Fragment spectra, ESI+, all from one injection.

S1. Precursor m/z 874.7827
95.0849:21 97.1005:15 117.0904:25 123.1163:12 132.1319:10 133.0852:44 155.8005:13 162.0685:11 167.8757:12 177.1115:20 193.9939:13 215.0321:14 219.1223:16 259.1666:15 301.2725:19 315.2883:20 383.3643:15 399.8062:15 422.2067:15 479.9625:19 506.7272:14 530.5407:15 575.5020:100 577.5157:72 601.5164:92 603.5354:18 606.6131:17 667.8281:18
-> triacylglycerol; TG 52:3; C55H100O6; [M+NH4]+. Retention 1.7 min. Collision energy 35.
Assigned peaks: 95.0849: C7H11+; 97.1005: C7H13+; 117.0904: C6H13O2+; 123.1163: C9H15+; 219.1223: C10H19O5+; 301.2725: C18H37O3+; 315.2883: C19H39O3+; 383.3643: C28H47+; 575.5020: C37H67O4+; 577.5157: C37H69O4+; 601.5164: C39H69O4+

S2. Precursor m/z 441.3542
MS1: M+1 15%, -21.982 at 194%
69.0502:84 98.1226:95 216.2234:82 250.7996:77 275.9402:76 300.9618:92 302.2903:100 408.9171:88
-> Unassigned. Retention 1.7 min. Collision energy 35.

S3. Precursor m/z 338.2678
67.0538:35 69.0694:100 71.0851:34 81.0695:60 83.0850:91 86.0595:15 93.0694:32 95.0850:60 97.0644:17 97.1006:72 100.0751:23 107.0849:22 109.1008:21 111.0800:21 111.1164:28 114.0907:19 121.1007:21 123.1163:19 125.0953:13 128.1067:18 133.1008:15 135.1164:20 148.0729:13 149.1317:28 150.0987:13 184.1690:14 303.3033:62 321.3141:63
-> Ion formula C20H36NO3+; adduct and structure open. Confidence 0.99. Retention 1.8 min. Collision energy 35.
Assigned peaks: 67.0538: C5H7+; 69.0694: C5H9+; 71.0851: C5H11+; 81.0695: C6H9+; 83.0850: C6H11+; 86.0595: C4H8NO+; 93.0694: C7H9+; 95.0850: C7H11+; 97.0644: C6H9O+; 97.1006: C7H13+; 100.0751: C5H10NO+; 107.0849: C8H11+; 109.1008: C8H13+; 111.0800: C7H11O+; 111.1164: C8H15+; 114.0907: C6H12NO+; 121.1007: C9H13+; 123.1163: C9H15+; 125.0953: C8H13O+; 128.1067: C7H14NO+; 133.1008: C10H13+; 135.1164: C10H15+; 149.1317: C11H17+ (loss of C9H19NO3); 184.1690: C11H22NO+ (loss of C9H14O2)

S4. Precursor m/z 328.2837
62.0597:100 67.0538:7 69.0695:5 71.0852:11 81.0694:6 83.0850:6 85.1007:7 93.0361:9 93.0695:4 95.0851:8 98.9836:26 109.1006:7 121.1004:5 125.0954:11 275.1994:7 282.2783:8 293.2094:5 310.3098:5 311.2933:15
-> Ion C19H38NO3+, likely [M+H]+ of C19H37NO3; structure open. Likely class: Organonitrogen compounds. Confidence 0.96. Retention 1.8 min. Collision energy 35.
Assigned peaks: 62.0597: C2H8NO+; 67.0538: C5H7+; 69.0695: C5H9+; 71.0852: C5H11+; 81.0694: C6H9+; 83.0850: C6H11+; 85.1007: C6H13+; 93.0695: C7H9+; 95.0851: C7H11+; 109.1006: C8H13+; 121.1004: C9H13+; 125.0954: C8H13O+; 282.2783: C18H36NO+ (loss of CH2O2)

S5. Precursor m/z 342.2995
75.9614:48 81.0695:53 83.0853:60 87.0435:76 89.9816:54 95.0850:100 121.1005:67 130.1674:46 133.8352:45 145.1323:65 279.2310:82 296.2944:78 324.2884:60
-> Ion formula C20H40NO3+; adduct and structure open. Confidence 0.99. Retention 1.8 min. Collision energy 35.
Assigned peaks: 81.0695: C6H9+; 83.0853: C6H11+; 87.0435: C4H7O2+; 95.0850: C7H11+; 121.1005: C9H13+; 279.2310: C18H31O2+ (loss of C2H9NO); 324.2884: C20H38NO2+ (loss of H2O)

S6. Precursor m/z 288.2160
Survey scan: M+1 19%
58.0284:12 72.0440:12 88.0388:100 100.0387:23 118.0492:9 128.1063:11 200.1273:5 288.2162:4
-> Ion formula C15H30NO4+; adduct and structure open. Confidence 0.99. Retention 1.8 min. Collision energy 35.
Assigned peaks: 58.0284: C2H4NO+; 72.0440: C3H6NO+; 88.0388: C3H6NO2+; 100.0387: C4H6NO2+ (loss of C11H24O2); 118.0492: C4H8NO3+ (loss of C11H22O); 128.1063: C7H14NO+ (loss of C8H16O3); 200.1273: C10H18NO3+ (loss of C5H12O); 288.2162: precursor

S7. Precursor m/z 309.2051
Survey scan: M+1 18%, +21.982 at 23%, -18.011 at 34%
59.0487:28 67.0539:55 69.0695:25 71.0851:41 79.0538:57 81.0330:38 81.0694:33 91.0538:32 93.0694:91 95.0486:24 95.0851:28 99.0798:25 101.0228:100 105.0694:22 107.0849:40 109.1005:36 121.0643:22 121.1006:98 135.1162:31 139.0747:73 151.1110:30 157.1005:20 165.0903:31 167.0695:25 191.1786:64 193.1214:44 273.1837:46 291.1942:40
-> Ion formula C18H29O4+; adduct and structure open. Confidence 1.00. Retention 1.8 min. Collision energy 35.
Assigned peaks: 59.0487: C3H7O+; 67.0539: C5H7+; 69.0695: C5H9+; 71.0851: C5H11+; 79.0538: C6H7+; 81.0330: C5H5O+; 81.0694: C6H9+; 91.0538: C7H7+; 93.0694: C7H9+; 95.0486: C6H7O+; 95.0851: C7H11+; 99.0798: C6H11O+; 101.0228: C4H5O3+; 105.0694: C8H9+; 107.0849: C8H11+; 109.1005: C8H13+; 121.0643: C8H9O+ (loss of C10H20O3); 121.1006: C9H13+ (loss of C9H16O4); 135.1162: C10H15+ (loss of C8H14O4); 139.0747: C8H11O2+ (loss of C10H18O2); 151.1110: C10H15O+ (loss of C8H14O3); 157.1005: C12H13+ (loss of C6H16O4); 165.0903: C10H13O2+ (loss of C8H16O2); 167.0695: C9H11O3+ (loss of C9H18O); 191.1786: C14H23+ (loss of C4H6O4); 193.1214: C12H17O2+ (loss of C6H12O2); 273.1837: C18H25O2+ (loss of 2 H2O); 291.1942: C18H27O3+ (loss of H2O)

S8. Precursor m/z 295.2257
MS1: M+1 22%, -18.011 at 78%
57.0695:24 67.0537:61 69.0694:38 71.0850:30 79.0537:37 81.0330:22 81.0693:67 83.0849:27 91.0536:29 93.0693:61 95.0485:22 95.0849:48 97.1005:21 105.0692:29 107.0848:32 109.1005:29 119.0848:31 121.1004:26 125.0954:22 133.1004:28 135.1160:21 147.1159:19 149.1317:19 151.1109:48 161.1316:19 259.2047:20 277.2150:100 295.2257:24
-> Ion formula C18H31O3+; adduct and structure open. Likely class: Fatty Acyls. Confidence 1.00. Retention 1.8 min. Collision energy 35.
Assigned peaks: 57.0695: C4H9+; 67.0537: C5H7+; 69.0694: C5H9+; 71.0850: C5H11+; 79.0537: C6H7+; 81.0330: C5H5O+; 81.0693: C6H9+; 83.0849: C6H11+; 91.0536: C7H7+; 93.0693: C7H9+; 95.0485: C6H7O+; 95.0849: C7H11+; 97.1005: C7H13+ (loss of C11H18O3); 105.0692: C8H9+ (loss of C10H22O3); 107.0848: C8H11+ (loss of C10H20O3); 109.1005: C8H13+ (loss of C10H18O3); 119.0848: C9H11+ (loss of C9H20O3); 121.1004: C9H13+ (loss of C9H18O3); 125.0954: C8H13O+ (loss of C10H18O2); 133.1004: C10H13+ (loss of C8H18O3); 135.1160: C10H15+ (loss of C8H16O3); 147.1159: C11H15+ (loss of C7H16O3); 149.1317: C11H17+ (loss of C7H14O3); 151.1109: C10H15O+ (loss of C8H16O2); 161.1316: C12H17+ (loss of C6H14O3); 259.2047: C18H27O+ (loss of 2 H2O); 277.2150: C18H29O2+ (loss of H2O); 295.2257: precursor

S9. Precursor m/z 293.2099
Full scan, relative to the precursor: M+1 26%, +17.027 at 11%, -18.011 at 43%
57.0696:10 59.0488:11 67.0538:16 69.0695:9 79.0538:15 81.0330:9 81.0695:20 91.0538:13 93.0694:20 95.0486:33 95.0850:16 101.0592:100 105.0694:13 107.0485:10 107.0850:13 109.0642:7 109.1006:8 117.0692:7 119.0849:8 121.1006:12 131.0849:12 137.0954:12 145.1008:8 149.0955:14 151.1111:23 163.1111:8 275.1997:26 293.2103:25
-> Ion formula C18H29O3+; adduct and structure open. Confidence 1.00. Retention 1.8 min. Collision energy 35.
Assigned peaks: 57.0696: C4H9+; 59.0488: C3H7O+; 67.0538: C5H7+; 69.0695: C5H9+; 79.0538: C6H7+; 81.0330: C5H5O+; 81.0695: C6H9+; 91.0538: C7H7+; 93.0694: C7H9+; 95.0486: C6H7O+ (loss of C12H22O2); 95.0850: C7H11+ (loss of C11H18O3); 101.0592: C5H9O2+ (loss of C13H20O); 105.0694: C8H9+ (loss of C10H20O3); 107.0485: C7H7O+ (loss of C11H22O2); 107.0850: C8H11+ (loss of C10H18O3); 109.0642: C7H9O+ (loss of C11H20O2); 109.1006: C8H13+ (loss of C10H16O3); 117.0692: C9H9+ (loss of C9H20O3); 119.0849: C9H11+ (loss of C9H18O3); 121.1006: C9H13+ (loss of C9H16O3); 131.0849: C10H11+ (loss of C8H18O3); 137.0954: C9H13O+ (loss of C9H16O2); 145.1008: C11H13+ (loss of C7H16O3); 149.0955: C10H13O+ (loss of C8H16O2); 151.1111: C10H15O+ (loss of C8H14O2); 163.1111: C11H15O+ (loss of C7H14O2); 275.1997: C18H27O2+ (loss of H2O); 293.2103: precursor

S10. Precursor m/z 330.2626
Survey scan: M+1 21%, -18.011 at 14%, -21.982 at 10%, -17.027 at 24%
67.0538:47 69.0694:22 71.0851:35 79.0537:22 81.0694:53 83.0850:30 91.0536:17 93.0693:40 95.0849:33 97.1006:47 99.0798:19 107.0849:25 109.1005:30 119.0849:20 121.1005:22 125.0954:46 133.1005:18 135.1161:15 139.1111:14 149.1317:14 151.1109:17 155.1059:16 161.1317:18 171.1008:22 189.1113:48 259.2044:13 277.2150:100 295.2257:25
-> Ion formula C18H36NO4+; adduct and structure open. Confidence 1.00. Retention 1.8 min. Collision energy 35.
Assigned peaks: 67.0538: C5H7+; 69.0694: C5H9+; 71.0851: C5H11+; 79.0537: C6H7+; 81.0694: C6H9+; 83.0850: C6H11+; 91.0536: C7H7+; 93.0693: C7H9+; 95.0849: C7H11+; 97.1006: C7H13+; 99.0798: C6H11O+; 107.0849: C8H11+; 109.1005: C8H13+; 119.0849: C9H11+; 121.1005: C9H13+; 125.0954: C8H13O+; 133.1005: C10H13+ (loss of C8H23NO4); 135.1161: C10H15+ (loss of C8H21NO4); 139.1111: C9H15O+ (loss of C9H21NO3); 149.1317: C11H17+ (loss of C7H19NO4); 151.1109: C10H15O+ (loss of C8H21NO3); 155.1059: C9H15O2+ (loss of C9H21NO2); 161.1317: C12H17+ (loss of C6H19NO4); 171.1008: C9H15O3+ (loss of C9H21NO); 189.1113: C9H17O4+ (loss of C9H19N); 259.2044: C18H27O+ (loss of H9NO3); 277.2150: C18H29O2+ (loss of 2 H2O + NH3); 295.2257: C18H31O3+ (loss of H2O + NH3)

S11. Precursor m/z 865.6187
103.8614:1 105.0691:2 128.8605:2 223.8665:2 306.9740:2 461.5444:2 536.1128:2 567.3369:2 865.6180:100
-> No confident match or formula. Retention 1.8 min. Collision energy 35.

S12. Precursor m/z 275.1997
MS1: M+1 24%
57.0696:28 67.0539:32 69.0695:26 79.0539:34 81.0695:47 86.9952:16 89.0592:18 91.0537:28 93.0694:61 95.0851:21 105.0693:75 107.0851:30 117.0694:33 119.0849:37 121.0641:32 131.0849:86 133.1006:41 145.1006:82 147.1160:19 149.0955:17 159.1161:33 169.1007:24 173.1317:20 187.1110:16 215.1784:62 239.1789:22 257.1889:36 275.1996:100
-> Ion formula C18H27O2+; adduct and structure open. Likely class: Fatty Acyls. Confidence 1.00. Retention 1.8 min. Collision energy 35.
Assigned peaks: 57.0696: C4H9+; 67.0539: C5H7+; 69.0695: C5H9+; 79.0539: C6H7+ (loss of C12H20O2); 81.0695: C6H9+ (loss of C12H18O2); 91.0537: C7H7+ (loss of C11H20O2); 93.0694: C7H9+ (loss of C11H18O2); 95.0851: C7H11+ (loss of C11H16O2); 105.0693: C8H9+ (loss of C10H18O2); 107.0851: C8H11+ (loss of C10H16O2); 117.0694: C9H9+ (loss of C9H18O2); 119.0849: C9H11+ (loss of C9H16O2); 121.0641: C8H9O+ (loss of C10H18O); 131.0849: C10H11+ (loss of C8H16O2); 133.1006: C10H13+ (loss of C8H14O2); 145.1006: C11H13+ (loss of C7H14O2); 147.1160: C11H15+ (loss of C7H12O2); 149.0955: C10H13O+ (loss of C8H14O); 159.1161: C12H15+ (loss of C6H12O2); 173.1317: C13H17+ (loss of C5H10O2); 187.1110: C13H15O+ (loss of C5H12O); 215.1784: C16H23+ (loss of C2H4O2); 239.1789: C18H23+ (loss of 2 H2O); 257.1889: C18H25O+ (loss of H2O); 275.1996: precursor

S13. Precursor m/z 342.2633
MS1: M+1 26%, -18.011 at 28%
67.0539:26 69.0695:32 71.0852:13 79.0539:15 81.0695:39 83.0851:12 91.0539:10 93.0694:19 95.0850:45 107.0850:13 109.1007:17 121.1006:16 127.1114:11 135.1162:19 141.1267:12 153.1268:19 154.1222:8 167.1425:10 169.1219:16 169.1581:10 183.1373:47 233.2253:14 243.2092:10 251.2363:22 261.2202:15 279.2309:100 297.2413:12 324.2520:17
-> Ion formula C19H36NO4+; adduct and structure open. Confidence 0.99. Retention 1.9 min. Collision energy 35.
Assigned peaks: 67.0539: C5H7+; 69.0695: C5H9+; 71.0852: C5H11+; 79.0539: C6H7+; 81.0695: C6H9+; 83.0851: C6H11+; 91.0539: C7H7+; 93.0694: C7H9+; 95.0850: C7H11+; 107.0850: C8H11+; 109.1007: C8H13+; 121.1006: C9H13+; 127.1114: C8H15O+; 135.1162: C10H15+; 141.1267: C9H17O+; 153.1268: C10H17O+ (loss of C9H19NO3); 154.1222: C9H16NO+ (loss of C10H20O3); 167.1425: C11H19O+ (loss of C8H17NO3); 169.1219: C10H17O2+ (loss of C9H19NO2); 169.1581: C11H21O+ (loss of C8H15NO3); 183.1373: C11H19O2+ (loss of C8H17NO2); 233.2253: C17H29+ (loss of C2H7NO4); 243.2092: C18H27+ (loss of CH9NO4); 251.2363: C17H31O+ (loss of C2H5NO3); 261.2202: C18H29O+ (loss of CH7NO3); 279.2309: C18H31O2+ (loss of CH5NO2); 297.2413: C18H33O3+ (loss of CH3NO); 324.2520: C19H34NO3+ (loss of H2O)

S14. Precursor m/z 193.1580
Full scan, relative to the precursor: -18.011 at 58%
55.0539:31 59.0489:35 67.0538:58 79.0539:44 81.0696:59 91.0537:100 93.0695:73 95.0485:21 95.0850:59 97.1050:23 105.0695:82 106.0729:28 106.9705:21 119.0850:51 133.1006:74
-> Ion formula C13H21O+; adduct and structure open. Confidence 0.99. Retention 1.9 min. Collision energy 35.
Assigned peaks: 55.0539: C4H7+ (loss of C9H14O); 59.0489: C3H7O+ (loss of C10H14); 67.0538: C5H7+ (loss of C8H14O); 79.0539: C6H7+ (loss of C7H14O); 81.0696: C6H9+ (loss of C7H12O); 91.0537: C7H7+ (loss of C6H14O); 93.0695: C7H9+ (loss of C6H12O); 95.0485: C6H7O+ (loss of C7H14); 95.0850: C7H11+ (loss of C6H10O); 105.0695: C8H9+ (loss of C5H12O); 119.0850: C9H11+ (loss of C4H10O); 133.1006: C10H13+ (loss of C3H8O)

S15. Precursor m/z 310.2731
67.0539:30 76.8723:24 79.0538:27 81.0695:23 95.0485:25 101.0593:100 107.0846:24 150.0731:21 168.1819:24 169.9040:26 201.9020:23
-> Ion formula C19H36NO2+; adduct and structure open. Confidence 1.00. Retention 1.9 min. Collision energy 35.
Assigned peaks: 67.0539: C5H7+; 79.0538: C6H7+; 81.0695: C6H9+; 95.0485: C6H7O+; 101.0593: C5H9O2+; 107.0846: C8H11+

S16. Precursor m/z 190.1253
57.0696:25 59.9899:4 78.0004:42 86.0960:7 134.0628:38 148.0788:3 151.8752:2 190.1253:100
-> Ion C9H20NOS+, likely [M+H]+ of C9H19NOS; structure open. Confidence 0.87. Retention 1.9 min. Collision energy 35.
Assigned peaks: 57.0696: C4H9+ (loss of C5H11NOS); 59.9899: CH2NS+ (loss of C8H18O); 78.0004: CH4NOS+ (loss of C8H16); 86.0960: C5H12N+ (loss of C4H8OS); 134.0628: C5H12NOS+ (loss of C4H8); 148.0788: C6H14NOS+ (loss of C3H6); 190.1253: precursor

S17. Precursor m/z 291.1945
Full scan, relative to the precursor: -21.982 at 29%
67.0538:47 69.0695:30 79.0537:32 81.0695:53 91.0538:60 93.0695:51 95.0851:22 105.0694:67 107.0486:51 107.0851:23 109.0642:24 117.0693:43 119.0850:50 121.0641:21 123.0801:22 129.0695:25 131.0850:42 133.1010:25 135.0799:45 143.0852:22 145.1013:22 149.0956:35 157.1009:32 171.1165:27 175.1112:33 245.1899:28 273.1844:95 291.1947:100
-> Level 3: related to the [M+H-H2O]+ ion of Prostaglandin A1, CCCCCC(O)C=CC1C=CC(=O)C1CCCCCCC(=O)O, with -C2H4 (-28.0313 Da). Ion formula C18H27O3+. The link is tentative. Retention 1.9 min. Collision energy 35.
Assigned peaks: 67.0538: C5H7+; 69.0695: C5H9+; 79.0537: C6H7+; 81.0695: C6H9+; 91.0538: C7H7+; 93.0695: C7H9+ (loss of C11H18O3); 95.0851: C7H11+ (loss of C11H16O3); 105.0694: C8H9+ (loss of C10H18O3); 107.0486: C7H7O+ (loss of C11H20O2); 107.0851: C8H11+ (loss of C10H16O3); 109.0642: C7H9O+ (loss of C11H18O2); 117.0693: C9H9+ (loss of C9H18O3); 119.0850: C9H11+ (loss of C9H16O3); 121.0641: C8H9O+ (loss of C10H18O2); 123.0801: C8H11O+ (loss of C10H16O2); 129.0695: C10H9+ (loss of C8H18O3); 131.0850: C10H11+ (loss of C8H16O3); 133.1010: C10H13+ (loss of C8H14O3); 135.0799: C9H11O+ (loss of C9H16O2); 143.0852: C11H11+ (loss of C7H16O3); 145.1013: C11H13+ (loss of C7H14O3); 157.1009: C12H13+ (loss of C6H14O3); 171.1165: C13H15+ (loss of C5H12O3); 175.1112: C12H15O+ (loss of C6H12O2); 273.1844: C18H25O2+ (loss of H2O); 291.1947: precursor

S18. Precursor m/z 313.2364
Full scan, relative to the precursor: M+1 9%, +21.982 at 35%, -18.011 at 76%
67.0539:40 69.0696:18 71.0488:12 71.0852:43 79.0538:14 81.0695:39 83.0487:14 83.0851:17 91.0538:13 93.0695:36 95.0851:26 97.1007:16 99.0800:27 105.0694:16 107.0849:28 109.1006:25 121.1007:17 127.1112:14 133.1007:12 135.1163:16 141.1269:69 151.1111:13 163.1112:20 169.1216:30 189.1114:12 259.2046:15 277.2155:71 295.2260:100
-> Ion formula C18H33O4+; adduct and structure open. Confidence 1.00. Retention 2.0 min. Collision energy 35.
Assigned peaks: 67.0539: C5H7+; 69.0696: C5H9+; 71.0488: C4H7O+; 71.0852: C5H11+; 79.0538: C6H7+; 81.0695: C6H9+; 83.0487: C5H7O+; 83.0851: C6H11+; 91.0538: C7H7+; 93.0695: C7H9+; 95.0851: C7H11+; 97.1007: C7H13+; 99.0800: C6H11O+; 105.0694: C8H9+; 107.0849: C8H11+; 109.1006: C8H13+; 121.1007: C9H13+ (loss of C9H20O4); 127.1112: C8H15O+ (loss of C10H18O3); 133.1007: C10H13+ (loss of C8H20O4); 135.1163: C10H15+ (loss of C8H18O4); 141.1269: C9H17O+ (loss of C9H16O3); 151.1111: C10H15O+ (loss of C8H18O3); 163.1112: C11H15O+ (loss of C7H18O3); 169.1216: C10H17O2+ (loss of C8H16O2); 189.1114: C9H17O4+ (loss of C9H16); 259.2046: C18H27O+ (loss of 3 H2O); 277.2155: C18H29O2+ (loss of 2 H2O); 295.2260: C18H31O3+ (loss of H2O)

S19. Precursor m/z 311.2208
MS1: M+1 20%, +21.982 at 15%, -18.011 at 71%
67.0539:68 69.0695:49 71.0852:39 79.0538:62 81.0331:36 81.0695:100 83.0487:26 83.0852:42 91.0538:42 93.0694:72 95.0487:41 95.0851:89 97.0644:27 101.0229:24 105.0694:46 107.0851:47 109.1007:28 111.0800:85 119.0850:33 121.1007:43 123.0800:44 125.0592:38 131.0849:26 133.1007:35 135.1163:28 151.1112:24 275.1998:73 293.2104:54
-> Ion formula C18H31O4+; adduct and structure open. Likely class: Fatty Acyls. Confidence 1.00. Retention 2.0 min. Collision energy 35.
Assigned peaks: 67.0539: C5H7+; 69.0695: C5H9+; 71.0852: C5H11+; 79.0538: C6H7+; 81.0331: C5H5O+; 81.0695: C6H9+; 83.0487: C5H7O+; 83.0852: C6H11+; 91.0538: C7H7+; 93.0694: C7H9+; 95.0487: C6H7O+; 95.0851: C7H11+; 97.0644: C6H9O+; 101.0229: C4H5O3+; 105.0694: C8H9+; 107.0851: C8H11+; 109.1007: C8H13+; 111.0800: C7H11O+; 119.0850: C9H11+ (loss of C9H20O4); 121.1007: C9H13+ (loss of C9H18O4); 123.0800: C8H11O+ (loss of C10H20O3); 125.0592: C7H9O2+ (loss of C11H22O2); 131.0849: C10H11+ (loss of C8H20O4); 133.1007: C10H13+ (loss of C8H18O4); 135.1163: C10H15+ (loss of C8H16O4); 151.1112: C10H15O+ (loss of C8H16O3); 275.1998: C18H27O2+ (loss of 2 H2O); 293.2104: C18H29O3+ (loss of H2O)

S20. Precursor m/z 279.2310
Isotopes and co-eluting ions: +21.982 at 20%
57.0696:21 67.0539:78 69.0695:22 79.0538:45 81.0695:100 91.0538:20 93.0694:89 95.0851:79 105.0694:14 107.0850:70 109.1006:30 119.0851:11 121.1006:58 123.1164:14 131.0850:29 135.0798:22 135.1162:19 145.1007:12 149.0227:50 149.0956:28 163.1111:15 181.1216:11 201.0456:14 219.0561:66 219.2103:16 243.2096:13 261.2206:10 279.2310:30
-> Ion formula C18H31O2+; adduct and structure open. Likely class: Fatty Acyls. Confidence 1.00. Retention 2.0 min. Collision energy 35.
Assigned peaks: 57.0696: C4H9+; 67.0539: C5H7+; 69.0695: C5H9+; 79.0538: C6H7+; 81.0695: C6H9+ (loss of C12H22O2); 91.0538: C7H7+ (loss of C11H24O2); 93.0694: C7H9+ (loss of C11H22O2); 95.0851: C7H11+ (loss of C11H20O2); 105.0694: C8H9+ (loss of C10H22O2); 107.0850: C8H11+ (loss of C10H20O2); 109.1006: C8H13+ (loss of C10H18O2); 119.0851: C9H11+ (loss of C9H20O2); 121.1006: C9H13+ (loss of C9H18O2); 123.1164: C9H15+ (loss of C9H16O2); 131.0850: C10H11+ (loss of C8H20O2); 135.0798: C9H11O+ (loss of C9H20O); 135.1162: C10H15+ (loss of C8H16O2); 145.1007: C11H13+ (loss of C7H18O2); 149.0956: C10H13O+ (loss of C8H18O); 163.1111: C11H15O+ (loss of C7H16O); 181.1216: C11H17O2+ (loss of C7H14); 219.2103: C16H27+ (loss of C2H4O2); 243.2096: C18H27+ (loss of 2 H2O); 261.2206: C18H29O+ (loss of H2O); 279.2310: precursor

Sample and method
Organism: Homo sapiens
Instrument: Obitrap ID-X Tribrid
Study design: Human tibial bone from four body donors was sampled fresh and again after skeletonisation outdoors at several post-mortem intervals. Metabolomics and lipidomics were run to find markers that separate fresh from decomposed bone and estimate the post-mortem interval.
Material: tibial bone
Decomposition stage: Fresh
Method: HILIC, positive ESI, metabolomics
Time: 2-10 days (fresh, pre-placement)
Clinical group: deceased body donor
Dataset: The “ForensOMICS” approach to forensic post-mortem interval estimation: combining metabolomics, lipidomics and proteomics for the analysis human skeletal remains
